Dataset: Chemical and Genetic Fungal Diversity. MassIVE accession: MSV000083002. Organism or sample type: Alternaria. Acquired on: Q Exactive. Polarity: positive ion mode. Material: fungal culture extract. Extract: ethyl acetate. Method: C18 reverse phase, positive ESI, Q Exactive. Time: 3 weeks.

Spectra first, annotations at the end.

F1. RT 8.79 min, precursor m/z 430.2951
105.0700[3][C8H9+] 119.0856[4][C9H11+] 145.1014[3][C11H13+] 161.1326[10][C12H17+] 163.1483[6][C12H19+] 170.1176[29][C9H16NO2+ (*c1c(O)c(C(C)CC)n(C)c1O)] 182.1177[27][C10H16NO2+] 196.0968[8][C10H14NO3+ (*C(=O)c1c(O)c(C(C)CC)n(C)c1O)] 196.1336[6][C11H18NO2+] 213.1640[6][C16H21+] 214.1075[100][C10H16NO4+] 215.1109[7] 217.1955[4][C16H25+] 224.1646[4][C13H22NO2+] 225.1640[7][C17H21+] 231.1746[4][C16H23O+ (loss of C10H17NO3)] 243.1744[4][C17H23O+ (loss of C9H17NO3)] 261.1852[4][C17H25O2+ (*C(=O)C1C2C(C)CC(C)CC2C=CC1C1(C)OC1C)] 316.2269[7][C20H30NO2+ (loss of C6H10O2)] 340.2271[11][C22H30NO2+ (loss of C4H10O2)] 355.2143[4] 358.2377[12][C22H32NO3+ (*C1C=CC2CC(C)CC(C)C2C1C(=O)c1c(O)c(C(C)CC)n(C)c1O)] 384.2896[5][C25H38NO2+ (loss of CH2O2)] 388.2848[6][C24H38NO3+ (loss of C2H2O)] 394.2742[18][C26H36NO2+ (loss of 2 H2O)] 412.2847[80][C26H38NO3+ (loss of H2O)] 413.2881[16] 430.2951[14][C26H40NO4+ precursor]
F2. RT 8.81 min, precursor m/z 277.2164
67.0544[16][C5H7+] 69.0700[10][C5H9+] 70.0652[9] 79.0543[15][C6H7+ (loss of C12H22O2)] 81.0700[22][C6H9+ (loss of C12H20O2)] 93.0700[37][C7H9+ (loss of C11H20O2)] 95.0856[23][C7H11+ (loss of C11H18O2)] 105.0700[9][C8H9+ (loss of C10H20O2)] 107.0856[27][C8H11+ (loss of C10H18O2)] 109.1013[12][C8H13+ (loss of C10H16O2)] 119.0856[10][C9H11+ (loss of C9H18O2)] 121.1013[27][C9H13+ (loss of C9H16O2)] 123.1167[9][C9H15+ (loss of C9H14O2)] 133.1012[12][C10H13+ (loss of C8H16O2)] 135.1170[30][C10H15+ (loss of C8H14O2)] 147.1169[14][C11H15+ (loss of C7H14O2)] 149.1326[17][C11H17+ (loss of C7H12O2)] 161.1328[10][C12H17+ (loss of C6H12O2)] 163.1482[16][C12H19+ (loss of C6H10O2)] 200.0919[8] 217.1953[11][C16H25+ (loss of C2H4O2)] 231.0650[10] 235.1696[31][C15H23O2+ (loss of C3H6)] 236.1731[12] 241.1951[9][C18H25+ (loss of 2 H2O)] 259.0596[12] 259.2057[13][C18H27O+ (loss of H2O)] 277.2166[100][C18H29O2+ precursor]
F3. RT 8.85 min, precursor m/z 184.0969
81.0700[4][C6H9+ (loss of C3H5NO3)] 97.0649[4][C6H9O+ (loss of C3H5NO2)] 111.0441[3][C6H7O2+ (loss of C3H7NO)] 114.9563[6] 115.9642[5] 116.9720[8] 117.9798[9] 121.0649[3][C8H9O+ (loss of CH5NO2)] 121.1012[4] 123.0441[4][C7H7O2+ (loss of C2H7NO)] 123.0805[3][C8H11O+ (loss of CH3NO2)] 125.0598[26][C7H9O2+ (loss of C2H5NO)] 132.9670[7] 139.0755[31][C8H11O2+ (loss of CH3NO)] 139.9880[5] 140.9958[4] 141.9835[7] 142.0499[7][C6H8NO3+ (loss of C3H6)] 142.0863[5][C7H12NO2+ (loss of C2H2O)] 143.0340[5] 155.9829[3] 156.9908[3] 157.0862[5][C8H13O3+ (loss of HCN)] 161.9696[5] 165.0912[4] 166.0861[10][C9H12NO2+ (loss of H2O)] 167.0704[22][C9H11O3+ (loss of NH3)] 184.0967[100][C9H14NO3+ precursor]
F4. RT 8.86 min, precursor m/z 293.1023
69.0337[3][C4H5O+] 81.0699[3] 95.0857[3] 197.0603[3][C13H9O2+ (loss of C2H8O4)] 198.0674[2] 201.0913[6][C13H13O2+ (loss of C2H4O4)] 203.1072[3][C13H15O2+ (loss of C2H2O4)] 211.0757[3][C14H11O2+ (loss of CH6O4)] 213.0913[5][C14H13O2+ (loss of CH4O4)] 225.0553[2][C14H9O3+ (loss of CH8O3)] 229.0861[22][C14H13O3+ (loss of CH2O2 + H2O)] 230.0890[2] 231.1015[4][C14H15O3+ (loss of CH2O3)] 239.0703[6][C15H11O3+ (loss of 3 H2O)] 243.0647[2] 247.0962[2] 257.0810[100][C15H13O4+ (loss of 2 H2O)] 258.0844[8] 275.0916[34][C15H15O5+ (loss of H2O)] 275.2008[3] 276.0948[3] 293.1025[5][C15H17O6+ precursor]
F5. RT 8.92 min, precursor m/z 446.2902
57.0703[25][C4H9+] 67.0544[13][C5H7+] 69.0700[100][C5H9+] 81.0700[24][C6H9+] 83.0856[37][C6H11+] 89.0598[22] 95.0857[24][C7H11+] 105.0700[23][C8H9+] 107.0856[21][C8H11+] 109.1014[16][C8H13+] 119.0856[17][C9H11+] 125.1327[13][C9H17+] 133.1014[13][C10H13+] 145.1015[23][C11H13+] 147.1169[14][C11H15+] 161.1326[58][C12H17+] 168.1021[16][C9H14NO2+] 170.1180[17][C9H16NO2+] 214.1076[93][C10H16NO4+] 215.1797[13][C16H23+] 261.1852[15][C17H25O2+ (loss of C9H15NO3)] 285.1856[14][C19H25O2+ (loss of C7H15NO3)] 343.2633[92][C23H35O2+ (loss of C3H5NO3)] 344.2667[38] 393.3152[17] 410.2696[28][C26H36NO3+ (loss of 2 H2O)] 428.2797[44][C26H38NO4+ (loss of H2O)] 446.2912[21][C26H40NO5+ precursor]
F6. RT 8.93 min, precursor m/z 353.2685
67.0544[37][C5H7+] 79.0543[13][C6H7+] 81.0699[57][C6H9+] 93.0699[26][C7H9+] 95.0856[53][C7H11+] 107.0856[23][C8H11+] 109.1012[32][C8H13+] 119.0856[10][C9H11+] 121.1012[29][C9H13+] 123.1168[23][C9H15+] 131.0856[13][C10H11+] 133.1012[12][C10H13+] 135.1169[28][C10H15+] 137.1326[11][C10H17+] 145.1012[13][C11H13+] 147.1169[14][C11H15+] 149.1325[24][C11H17+] 159.1169[14][C12H15+ (loss of C9H22O4)] 161.1325[13][C12H17+ (loss of C9H20O4)] 163.1481[18][C12H19+ (loss of C9H18O4)] 173.1325[20][C13H17+ (loss of C8H20O4)] 187.1483[13][C14H19+ (loss of C7H18O4)] 243.2108[30][C18H27+ (loss of C3H10O4)] 261.2214[100][C18H29O+ (loss of C3H8O3)] 262.2249[11] 312.3262[11] 335.2582[14][C21H35O3+ (loss of H2O)] 353.2690[26][C21H37O4+ precursor]
F7. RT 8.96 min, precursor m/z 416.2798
95.0855[4][C7H11+] 119.0856[6][C9H11+] 145.1011[4][C11H13+] 147.1168[5][C11H15+] 156.1020[24][C8H14NO2+] 161.1325[12][C12H17+] 163.1481[9][C12H19+] 168.1019[22][C9H14NO2+] 170.1176[8][C9H16NO2+] 182.1176[9][C10H16NO2+] 200.0918[72][C9H14NO4+] 201.0953[5] 213.1638[7][C16H21+] 214.1074[21][C10H16NO4+] 215.1109[6] 217.1950[5][C16H25+ (loss of C9H13NO4)] 225.1637[5][C17H21+ (loss of C8H17NO4)] 261.1849[6][C17H25O2+ (loss of C8H13NO2)] 302.2112[8][C19H28NO2+ (loss of C6H10O2)] 326.2113[12][C21H28NO2+ (loss of C4H10O2)] 344.2217[15][C21H30NO3+ (loss of C4H8O)] 370.2749[5][C24H36NO2+ (loss of CH2O2)] 374.2687[8][C23H36NO3+ (loss of C2H2O)] 380.2583[20][C25H34NO2+ (loss of 2 H2O)] 397.2924[6] 398.2686[100][C25H36NO3+ (loss of H2O)] 399.2721[19] 416.2778[15][C25H38NO4+ precursor]
F8. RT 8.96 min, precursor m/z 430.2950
119.0856[4][C9H11+] 145.1013[3][C11H13+] 161.1325[10][C12H17+] 163.1481[6][C12H19+] 170.1176[29][C9H16NO2+ (*c1c(O)c(C(C)CC)n(C)c1O)] 182.1177[26][C10H16NO2+] 196.0967[8][C10H14NO3+ (*C(=O)c1c(O)c(C(C)CC)n(C)c1O)] 196.1334[6][C11H18NO2+] 213.1638[6][C16H21+] 214.1074[100][C10H16NO4+] 215.1109[6] 217.1951[4][C16H25+] 224.1646[3][C13H22NO2+] 225.1639[6][C17H21+] 231.1744[4][C16H23O+ (loss of C10H17NO3)] 243.1744[4][C17H23O+ (loss of C9H17NO3)] 261.1853[4][C17H25O2+ (*C(=O)C1C2C(C)CC(C)CC2C=CC1C1(C)OC1C)] 316.2268[7][C20H30NO2+ (loss of C6H10O2)] 340.2270[12][C22H30NO2+ (loss of C4H10O2)] 355.2145[4] 358.2376[12][C22H32NO3+ (*C1C=CC2CC(C)CC(C)C2C1C(=O)c1c(O)c(C(C)CC)n(C)c1O)] 384.2897[5][C25H38NO2+ (loss of CH2O2)] 388.2847[6][C24H38NO3+ (loss of C2H2O)] 394.2740[18][C26H36NO2+ (loss of 2 H2O)] 395.2770[3] 412.2845[83][C26H38NO3+ (loss of H2O)] 413.2879[14] 430.2950[14][C26H40NO4+ precursor]
F9. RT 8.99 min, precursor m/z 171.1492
55.0545[2][C4H7+ (loss of C5H12N2O)] 72.0445[28][C3H6NO+ (loss of C6H13N)] 83.0855[8][C6H11+ (loss of C3H8N2O)] 84.0444[6][C4H6NO+ (loss of C5H13N)] 89.0709[54][C3H9N2O+ (loss of C6H10)] 111.0441[1] 130.0500[12] 130.0863[1] 171.1492[100][C9H19N2O+ precursor]
F10. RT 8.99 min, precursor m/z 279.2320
57.0702[8][C4H9+] 67.0544[67][C5H7+] 69.0700[11][C5H9+] 70.0652[9] 71.0856[9][C5H11+] 81.0699[100][C6H9+ (loss of C12H22O2)] 83.0855[8][C6H11+ (loss of C12H20O2)] 85.1012[7][C6H13+ (loss of C12H18O2)] 93.0699[12][C7H9+ (loss of C11H22O2)] 95.0856[97][C7H11+ (loss of C11H20O2)] 97.1012[6][C7H13+ (loss of C11H18O2)] 99.0805[7][C6H11O+ (loss of C12H20O)] 107.0856[11][C8H11+ (loss of C10H20O2)] 109.1012[47][C8H13+ (loss of C10H18O2)] 113.0960[6][C7H13O+ (loss of C11H18O)] 121.1012[11][C9H13+ (loss of C9H18O2)] 123.1168[32][C9H15+ (loss of C9H16O2)] 133.1013[7][C10H13+ (loss of C8H18O2)] 135.1169[10][C10H15+ (loss of C8H16O2)] 137.1326[21][C10H17+ (loss of C8H14O2)] 147.1169[7][C11H15+ (loss of C7H16O2)] 149.0234[17] 149.1325[8][C11H17+ (loss of C7H14O2)] 151.1481[6][C11H19+ (loss of C7H12O2)] 173.1324[10] 209.1538[7][C13H21O2+ (loss of C5H10)] 261.2215[8][C18H29O+ (loss of H2O)] 279.2314[65][C18H31O2+ precursor]
F11. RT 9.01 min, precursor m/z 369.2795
67.0544[14][C5H7+] 69.0700[39][C5H9+] 81.0700[19][C6H9+] 93.0700[27][C7H9+] 95.0856[53][C7H11+] 107.0856[32][C8H11+] 109.1013[49][C8H13+] 119.0856[29][C9H11+] 121.1012[25][C9H13+] 133.1013[19][C10H13+] 135.1169[20][C10H15+] 145.1012[32][C11H13+] 147.0652[17] 147.1169[31][C11H15+] 149.1325[16][C11H17+] 159.1167[23][C12H15+] 161.1325[24][C12H17+] 163.1481[14][C12H19+] 173.1325[33][C13H17+ (loss of C12H20O2)] 175.1482[17][C13H19+ (loss of C12H18O2)] 187.1482[26][C14H19+ (loss of C11H18O2)] 201.1638[14][C15H21+ (loss of C10H16O2)] 215.1796[22][C16H23+ (loss of C9H14O2)] 227.1797[14][C17H23+ (loss of C8H14O2)] 229.1951[21][C17H25+ (loss of C8H12O2)] 269.2266[20][C20H29+ (loss of C5H8O2)] 270.2340[29][C20H30+•] 369.2785[100][C25H37O2+ precursor]
F12. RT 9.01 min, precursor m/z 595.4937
55.0546[16][C4H7+] 67.0544[51][C5H7+] 69.0700[29][C5H9+] 81.0699[88][C6H9+] 83.0855[27][C6H11+] 93.0700[21][C7H9+] 95.0856[92][C7H11+] 97.1012[25][C7H13+] 107.0856[22][C8H11+] 109.1013[62][C8H13+] 121.1012[35][C9H13+] 123.1168[36][C9H15+] 133.1012[19][C10H13+] 135.1170[27][C10H15+] 147.1167[21][C11H15+] 149.1326[20][C11H17+] 161.1326[18][C12H17+] 170.1540[20] 184.1698[18] 196.1698[24] 198.1854[39] 261.2215[37][C18H29O+] 263.2370[20][C18H31O+] 279.2316[100][C18H31O2+] 297.2422[28][C18H33O3+] 466.4360[17] 559.4720[22][C36H63O4+ (loss of 2 H2O)] 568.5414[21]

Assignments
F1 (430.2951): [M+H]+ of C26H39NO4; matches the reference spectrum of CCC(C)c1c(O)c(C(=O)C2C3C(C)CC(C)CC3C=CC2C2(C)OC2C)c(O)n1C.
F2 (277.2164): Formula only (level 4): ion C18H29O2+; adduct uncertain.
F3 (184.0969): Ion formula C9H14NO3+; adduct and structure open.
F4 (293.1023): [M+H]+ of Altenuene (C15H16O6); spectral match. COc1cc(O)c2c(c1)C1=CC(O)C(O)CC1(C)OC2=O. Belongs to Organoheterocyclic compounds > Benzopyrans.
F5 (446.2902): Ion formula C26H40NO5+; adduct and structure open.
F6 (353.2685): Ion formula C21H37O4+; adduct and structure open. Likely class: Fatty Acyls.
F7 (416.2798): Level 3: related to the [M+H]+ ion of a known compound, CCC(C)c1c(O)c(C(=O)C2C3C(C)CC(C)CC3C=CC2C2(C)OC2C)c(O)n1C, with -CH2 (-14.0157 Da). Likely C25H37NO4, observed as [M+H]+. Likely change: one CH2 fewer (demethylated form or lower homolog). The scaffold is a hypothesis.
F8 (430.2950): Level 2: C26H39NO4 | [M+H]+ | CCC(C)c1c(O)c(C(=O)C2C3C(C)CC(C)CC3C=CC2C2(C)OC2C)c(O)n1C
F9 (171.1492): C9H19N2O+; most likely C9H18N2O as [M+H]+. No structure assigned.
Candidates for C9H18N2O [M+H]+, with the chance of each: 3-Cyclohexyl-1,1-dimethylurea, CN(C)C(=O)NC1CCCCC1: 14% | not listed: 86%
F10 (279.2320): Ion formula C18H31O2+; adduct and structure open. Likely class: Fatty Acyls.
F11 (369.2795): Ion formula C25H37O2+; adduct and structure open. Likely class: Prenol lipids.
F12 (595.4937): C36H67O6+ fits the precursor and fragments; [M+H]+ of C36H66O6. Structure not assigned.
